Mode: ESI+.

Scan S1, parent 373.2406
strong (>30%): 165.0544 [C9H9O3+] 373.2369 [C23H33O4+ precursor]
medium (5-30%): 163.0385 [C9H7O3+] 166.0577
weak (<5%): 371.2224
What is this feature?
Ion C23H33O4+, likely [M+H]+ of C23H32O4; structure open. Class: Prenol lipids. Elutes at 578 s.
Chance of each structure for C23H32O4 [M+H]+: 0.23 LL-Z1272.Episilon, CC(=CCc1c(O)cc(C)c(C=O)c1O)CCC1(C)C(C)CCC(=O)C1C; 0.17 Cc1cc(O)c2c(c1C=O)OC1(C2)C(C)CCC2C(C)(C)C(O)CCC21C; 0.05 CC1=C(Cc2c(O)cc(C)c(C=O)c2O)C2(C)CCC(O)C(C)(C)C2CC1; 0.55 something else

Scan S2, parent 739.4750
strong (>30%): 178.0499 [C9H8NO3+] 370.2370 [C23H32NO3+] 371.2387
medium (5-30%): 137.1325 [C10H17+] 179.0529 232.0976 [C13H14NO3+] 234.1117 [C13H16NO3+] 246.1137 302.1746 [C18H24NO3+] 368.2209 [C23H30NO3+]
weak (<5%): 161.0605 190.0485 192.0673 204.0637 [C11H10NO3+] 235.1155 353.2119 [C23H29O3+] 369.2260 372.2415 411.2112 443.1496 739.4640 [C46H63N2O6+ precursor]
Best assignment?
The ion is C46H63N2O6+. Class: Prenol lipids. Elutes at 534 s.
Chance of each structure for C23H31NO3 [2M+H]+: 0.30 Chartarutine B, CC(C)=CCCC(C)=CCCC(C)=CCc1c(O)cc2c(c1O)CNC2=O; 0.70 something else

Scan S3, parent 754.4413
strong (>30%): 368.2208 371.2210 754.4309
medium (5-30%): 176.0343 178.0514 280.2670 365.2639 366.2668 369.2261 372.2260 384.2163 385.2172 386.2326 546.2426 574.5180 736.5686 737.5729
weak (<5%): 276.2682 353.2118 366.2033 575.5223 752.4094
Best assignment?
Not annotated. Elutes at 519 s.

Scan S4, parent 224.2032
strong (>30%): 112.0758 [C6H10NO+]
medium (5-30%): 57.0698 [C4H9+] 67.0537 [C5H7+] 69.0695 [C5H9+] 81.0704 [C6H9+] 84.0807 [C5H10N+] 94.0650 [C6H8N+] 95.0482 [C6H7O+] 95.0863 [C7H11+] 97.1006 [C7H13+] 108.0803 [C7H10N+] 109.0641 [C7H9O+] 109.1012 [C8H13+] 123.1164 [C9H15+] 126.0913 [C7H12NO+] 137.0955 [C9H13O+] 151.1127 154.1234 [C9H16NO+] 206.1876 224.2009 [C14H26NO+ precursor]
weak (<5%): 91.0540 [C7H7+] 123.0814
Annotation?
Ion C14H26NO+, likely [M+H]+ of C14H25NO; structure open. Elutes at 523 s.

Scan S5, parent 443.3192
strong (>30%): 173.0961 [C12H13O+] 383.2939 [C26H39O2+] 425.3044 [C28H41O3+]
medium (5-30%): 95.0858 [C7H11+] 123.1168 [C9H15+] 159.0805 [C11H11O+] 161.0948 [C11H13O+] 187.0766 187.1112 [C13H15O+] 197.0948 [C14H13O+] 199.1130 205.1214 [C13H17O2+] 211.1080 213.1281 [C15H17O+] 225.1269 [C16H17O+] 365.2842 [C26H37O+] 381.2810 384.2954 399.2878 [C26H39O3+] 407.2913 [C28H39O2+] 426.3091 443.3150 [C28H43O4+ precursor]
Annotation?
The ion is C28H43O4+. Elutes at 548 s.

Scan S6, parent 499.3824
strong (>30%): 121.1012 [C9H13+] 177.1633 [C13H21+] 189.1633 [C14H21+] 205.1587 [C14H21O+] 421.3470 [C30H45O+] 422.3500 439.3556 [C30H47O2+]
medium (5-30%): 107.0854 [C8H11+] 109.0998 [C8H13+] 119.0843 [C9H11+] 133.0995 135.1167 [C10H15+] 147.1155 [C11H15+] 149.1339 159.1148 173.1327 [C13H17+] 190.0490 203.1756 219.1755 233.1902 [C16H25O+] 409.3497 440.3575
Annotation?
The ion is C32H51O4+. Class: Prenol lipids. Elutes at 569 s.

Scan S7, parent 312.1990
strong (>30%): 312.1954 [C20H26NO2+ precursor]
medium (5-30%): 115.0545 [C9H7+] 153.0691 [C12H9+] 155.0842 [C12H11+] 167.0836 169.1022 181.0640 [C13H9O+] 197.0605 [C13H9O2+] 202.0868 [C12H12NO2+] 209.0961 [C15H13O+] 212.0708 [C13H10NO2+] 214.0864 [C13H12NO2+] 226.0866 [C14H12NO2+] 240.1022 [C15H14NO2+] 254.1175 [C16H16NO2+] 256.1336 [C16H18NO2+] 258.1481 [C16H20NO2+] 270.1488 [C17H20NO2+] 272.1648 [C17H22NO2+]
weak (<5%): 142.0782 [C11H10+•] 200.0704 [C12H10NO2+] 295.1703 [C20H23O2+]
Identity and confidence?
Ion C20H26NO2+, likely [M+H]+ of C20H25NO2; structure open. Elutes at 594 s.
Chance of each structure for C20H25NO2 [M+H]+: 0.10 Ketorfanol, O=C1CCC2C3Cc4cccc(O)c4C2(CCN3CC2CC2)C1; 0.05 O=C1CCC2C3Cc4ccc(O)cc4C2(CCN3CC2CC2)C1; 0.85 something else

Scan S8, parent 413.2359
strong (>30%): 163.0382 [C9H7O3+] 353.2106 [C23H29O3+]
medium (5-30%): 95.0845 [C7H11+] 109.1005 [C8H13+] 135.0442 [C8H7O2+] 137.1314 [C10H17+] 164.0411 165.0567 177.0548 [C10H9O3+] 201.0531 [C12H9O3+] 203.0706 [C12H11O3+] 217.0864 [C13H13O3+] 223.0599 [C11H11O5+] 229.0857 [C14H13O3+] 257.1166 [C16H17O3+] 261.0767 [C14H13O5+] 263.0909 [C14H15O5+] 264.0941 271.1341 [C17H19O3+] 289.1046 [C16H17O5+] 354.2141 413.2338 [C25H33O5+ precursor]
What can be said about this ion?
The ion is C25H33O5+. Elutes at 584 s.

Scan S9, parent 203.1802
strong (>30%): 81.0695 [C6H9+] 91.0544 [C7H7+] 95.0846 [C7H11+] 105.0434 105.0702 [C8H9+] 107.0851 [C8H11+] 109.1015 [C8H13+] 119.0860 [C9H11+] 121.0991 133.1006 [C10H13+] 147.1172 [C11H15+] 203.1779 [C15H23+ precursor]
medium (5-30%): 67.0535 [C5H7+] 79.0538 [C6H7+] 93.0686 [C7H9+] 108.0885 115.0534 117.0705 [C9H9+] 129.0697 159.1179 175.1483 [C13H19+] 201.0528
Which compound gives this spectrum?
The ion is C15H23+. Elutes at 537 s.

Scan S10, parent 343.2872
strong (>30%): 81.0712 105.0340 [C7H5O+] 121.1026 163.0750 279.2679 [C19H35O+] 307.2636 [C20H35O2+]
medium (5-30%): 69.0703 [C5H9+] 71.0840 85.1011 [C6H13+] 91.0541 [C7H7+] 95.0864 [C7H11+] 105.0703 [C8H9+] 123.0797 [C8H11O+] 131.0841 [C10H11+] 137.1340 153.0896 [C9H13O2+] 163.1079 223.2029 261.2554 [C19H33+] 283.2627 [C18H35O2+] 289.2525 [C20H33O+] 325.2746 [C20H37O3+]
What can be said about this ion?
Ion C20H39O4+, likely [M+H]+ of C20H38O4; structure open. Elutes at 525 s.

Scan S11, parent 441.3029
strong (>30%): 173.0952 [C12H13O+] 381.2775 [C26H37O2+] 423.2883 [C28H39O3+] 424.2894
medium (5-30%): 95.0856 [C7H11+] 123.1167 [C9H15+] 133.1011 [C10H13+] 187.0746 [C12H11O2+] 187.1113 [C13H15O+] 191.1067 [C12H15O2+] 199.1108 [C14H15O+] 211.1109 [C15H15O+] 212.1177 239.1441 [C17H19O+] 257.1534 [C17H21O2+] 379.2626 [C26H35O2+] 382.2779 397.2740 [C26H37O3+] 405.2772 [C28H37O2+] 407.2917 425.2956 441.2976 [C28H41O4+ precursor]
What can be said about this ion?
The ion is C28H41O4+. Elutes at 579 s.

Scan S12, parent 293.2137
strong (>30%): 79.0544 [C6H7+] 81.0699 [C6H9+] 91.0539 [C7H7+] 95.0846 [C7H11+] 105.0695 [C8H9+] 107.0483 [C7H7O+] 117.0697 [C9H9+] 119.0845 [C9H11+] 121.1014 [C9H13+] 131.0846 [C10H11+] 133.1014 [C10H13+] 145.1008 [C11H13+] 229.1942 [C17H25+]
medium (5-30%): 67.0541 [C5H7+] 93.0690 [C7H9+] 103.0533 [C8H7+] 105.0450 107.0855 [C8H11+] 121.0650 [C8H9O+] 135.1157 [C10H15+] 149.0598 [C9H9O2+] 159.1166 [C12H15+]
What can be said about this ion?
The ion is C18H29O3+. Elutes at 525 s.

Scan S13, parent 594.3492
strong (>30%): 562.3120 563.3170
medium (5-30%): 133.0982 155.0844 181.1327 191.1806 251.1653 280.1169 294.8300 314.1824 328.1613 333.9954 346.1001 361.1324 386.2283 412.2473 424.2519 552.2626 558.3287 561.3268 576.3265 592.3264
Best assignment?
No confident match or formula. Elutes at 513 s.

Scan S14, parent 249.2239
strong (>30%): 67.0543 [C5H7+] 81.0695 [C6H9+] 91.0550 [C7H7+] 95.0850 [C7H11+] 105.0685 [C8H9+] 107.0868 109.1024 121.1004 [C9H13+] 135.1163 [C10H15+] 149.1302 231.2127
medium (5-30%): 79.0542 [C6H7+] 93.0689 [C7H9+] 107.0484 [C7H7O+] 123.1167 [C9H15+] 131.0852 [C10H11+] 133.1014 [C10H13+] 137.1308 143.0762 161.1314 [C12H17+] 163.1457 215.1404
Identity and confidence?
The ion is C17H29O+. Elutes at 506 s.

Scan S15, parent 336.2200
strong (>30%): 97.1009 [C7H13+] 109.0996 207.1737 [C14H23O+]
medium (5-30%): 55.0535 [C4H7+] 69.0697 [C5H9+] 81.0700 [C6H9+] 95.0858 [C7H11+] 98.1039 111.1178 123.1157 [C9H15+] 133.1007 [C10H13+] 137.0966 [C9H13O+] 179.1804 189.1625 [C14H21+] 208.1769 227.2050 321.3195 334.2718
weak (<5%): 109.0642 [C7H9O+] 138.0992 151.1137 165.1244
Which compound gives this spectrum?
The ion is C19H30NO4+. Elutes at 591 s.

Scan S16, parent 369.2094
strong (>30%): 178.0488 179.0331 [C9H7O4+] 219.0645 [C12H11O4+] 245.0807 [C14H13O4+]
medium (5-30%): 81.0700 [C6H9+] 95.0861 [C7H11+] 109.1010 [C8H13+] 135.1168 [C10H15+] 147.0797 [C10H11O+] 163.0399 180.0354 193.0489 [C10H9O4+] 199.0734 205.0490 [C11H9O4+] 216.0654 217.0490 [C12H9O4+] 217.0726 227.0692 [C14H11O3+] 232.0960 233.0811 [C13H13O4+] 246.0844 259.0951 [C15H15O4+]
What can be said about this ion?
The ion is C23H29O4+. Elutes at 557 s.

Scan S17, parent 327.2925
strong (>30%): 55.0538 [C4H7+] 69.0697 [C5H9+] 83.0849 [C6H11+] 97.1013 [C7H13+] 109.1015 [C8H13+] 111.1162 [C8H15+] 125.1317 [C9H17+] 169.1233 175.1462
medium (5-30%): 81.0700 [C6H9+] 85.1020 [C6H13+] 95.0847 [C7H11+] 107.0842 [C8H11+] 127.0767 127.1472 [C9H19+] 133.0999 [C10H13+] 137.0970 141.0909 [C8H13O2+] 151.1123 [C10H15O+] 151.1494 193.1582 211.1664
Which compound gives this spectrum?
Ion C20H39O3+, likely [M+H]+ of C20H38O3; structure open. Elutes at 593 s.

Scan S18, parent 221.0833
strong (>30%): 91.0536 [C7H7+] 105.0463 119.0860 [C9H11+] 161.0959
medium (5-30%): 67.0532 [C5H7+] 77.0408 95.0843 97.0645 [C6H9O+] 103.0562 105.0686 [C8H9+] 109.1012 117.0699 [C9H9+] 121.0651 [C8H9O+] 128.0636 131.0479 [C9H7O+] 133.1031 135.0803 [C9H11O+] 145.0622 145.1017 146.0731 [C10H10O+•] 151.1168 203.0735
Identity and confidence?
The ion is C12H13O4+. Elutes at 517 s.

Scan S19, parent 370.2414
strong (>30%): 178.0496 [C9H8NO3+]
medium (5-30%): 95.0857 [C7H11+] 122.0238 [C6H4NO2+] 147.0437 [C9H7O2+] 150.0545 [C8H8NO2+] 161.0592 [C10H9O2+] 163.0390 [C9H7O3+] 179.0534 190.0491 [C10H8NO3+] 204.0653 [C11H10NO3+] 218.0810 [C12H12NO3+] 232.0972 [C13H14NO3+] 234.1127 [C13H16NO3+] 353.2115 [C23H29O3+] 368.2214
weak (<5%): 122.0595 137.1319 [C10H17+] 175.0748 [C11H11O2+] 179.0337 189.0908 [C12H13O2+] 192.0645 246.1128 [C14H16NO3+]
Annotation?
The ion is C23H32NO3+. Class: Prenol lipids. Elutes at 529 s.

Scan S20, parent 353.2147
strong (>30%): 163.0386 [C9H7O3+] 165.0543 [C9H9O3+] 297.1490 [C19H21O3+] 353.2103 [C23H29O3+ precursor]
medium (5-30%): 81.0697 [C6H9+] 91.0524 105.0699 [C8H9+] 107.0482 [C7H7O+] 107.0860 [C8H11+] 109.1008 [C8H13+] 121.0651 [C8H9O+] 121.1013 [C9H13+] 133.1013 [C10H13+] 135.0428 [C8H7O2+] 179.0696 [C10H11O3+] 203.0693 [C12H11O3+] 205.0860 [C12H13O3+] 207.1721 217.0868 [C13H13O3+] 219.0996 [C13H15O3+] 261.2218 285.1493 [C18H21O3+]
What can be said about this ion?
The ion is C23H29O3+. Elutes at 590 s.

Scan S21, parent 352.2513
strong (>30%): 97.1013 [C7H13+] 109.1016 [C8H13+] 189.1640 [C14H21+] 207.1748 [C14H23O+] 292.2269 [C18H30NO2+] 294.2440 [C18H32NO2+]
medium (5-30%): 55.0540 [C4H7+] 69.0701 [C5H9+] 95.0511 95.0847 [C7H11+] 105.0694 [C8H9+] 109.0665 110.1045 121.0983 124.0720 137.0995 147.1198 163.0380 [C9H7O3+] 164.1034 208.1770 350.2497 352.2512
What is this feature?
The ion is C20H34NO4+. Elutes at 512 s.

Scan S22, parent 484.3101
strong (>30%): 190.0499 [C10H8NO3+] 204.0650 [C11H10NO3+] 292.1191 [C15H18NO5+] 436.2844 [C28H38NO3+] 438.2998 [C28H40NO3+] 439.3012 482.2889 484.3042 [C29H42NO5+ precursor]
medium (5-30%): 69.0703 [C5H9+] 123.1161 [C9H15+] 178.0503 [C9H8NO3+] 189.0909 [C12H13O2+] 192.0644 [C10H10NO3+] 244.0987 246.1110 [C14H16NO3+] 293.1276 302.1767 348.1785 [C19H26NO5+] 380.2215 [C24H30NO3+] 386.2320 [C23H32NO4+] 394.2387 [C25H32NO3+] 437.2889
Which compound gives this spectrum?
Ion C29H42NO5+, likely [M+H]+ of C29H41NO5; structure open. Class: Carboxylic acids and derivatives. Elutes at 573 s.
Chance of each structure for C29H41NO5 [M+H]+: 0.07 CC(C)=CCCC(C)=CCCC1(C)CCc2c(O)cc3c(c2O1)CN(CCCCCC(=O)O)C3=O; 0.05 CC(C)=CCCC(C)=CCCC(C)=CCc1c(O)cc2c(c1O)CN(C(CC(C)C)C(=O)O)C2=O (in silico); 0.88 something else

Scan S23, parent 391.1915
strong (>30%): 391.1878 [C23H28NaO4+ precursor]
medium (5-30%): 149.0233 [C8H5O3+] 163.0392 [C9H7O3+] 165.0558 189.0148 [C8H6NaO4+]
weak (<5%): 71.0489 [C4H7O+] 73.0647 [C4H9O+] 81.0749 105.0672 107.0841 111.0968 130.0741 132.0661 143.0825 145.0988 150.0543 155.0851 [C12H11+] 239.0312 [C12H8NaO4+] 271.0938 [C14H16NaO4+] 353.2057 372.2185 383.7101
Annotation?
The ion is C23H28NaO4+. Another ion of the same compound would help confirm this. Elutes at 557 s.

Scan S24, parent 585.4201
strong (>30%): 119.0854 [C9H11+] 131.0845 [C10H11+] 145.1005 [C11H13+] 229.1950 [C17H25+] 257.1898 [C18H25O+] 275.2002 [C18H27O2+]
medium (5-30%): 91.0539 [C7H7+] 93.0694 [C7H9+] 107.0855 [C8H11+] 117.0693 [C9H9+] 121.1014 [C9H13+] 133.1010 [C10H13+] 146.1037 147.1160 [C11H15+] 159.1168 [C12H15+] 161.1302 165.0930 173.1325 [C13H17+] 177.0914 [C11H13O2+] 191.1069 [C12H15O2+] 215.1800 [C16H23+] 230.1991
Identity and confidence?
The ion is C36H57O6+. Elutes at 528 s.

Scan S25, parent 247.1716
strong (>30%): 99.0440 [C5H7O2+] 125.0594 [C7H9O2+] 247.1694 [C16H23O2+ precursor]
medium (5-30%): 55.0180 [C3H3O+] 91.0539 [C7H7+] 93.0695 [C7H9+] 95.0492 [C6H7O+] 105.0457 105.0714 107.0501 107.0857 [C8H11+] 112.0531 115.0526 117.0705 [C9H9+] 119.0849 [C9H11+] 128.0630 129.0710 147.1168 [C11H15+] 175.0783 176.0829 [C11H12O2+•] 177.0907 [C11H13O2+] 201.1275 [C14H17O+]
Annotation?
The ion is C16H23O2+. Elutes at 594 s.

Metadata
Organism or sample type: Stachybotrys
Mass spectrometer: Xevo G2 Q-Tof
Treatment: alanine
Dataset: Stachybotrys at
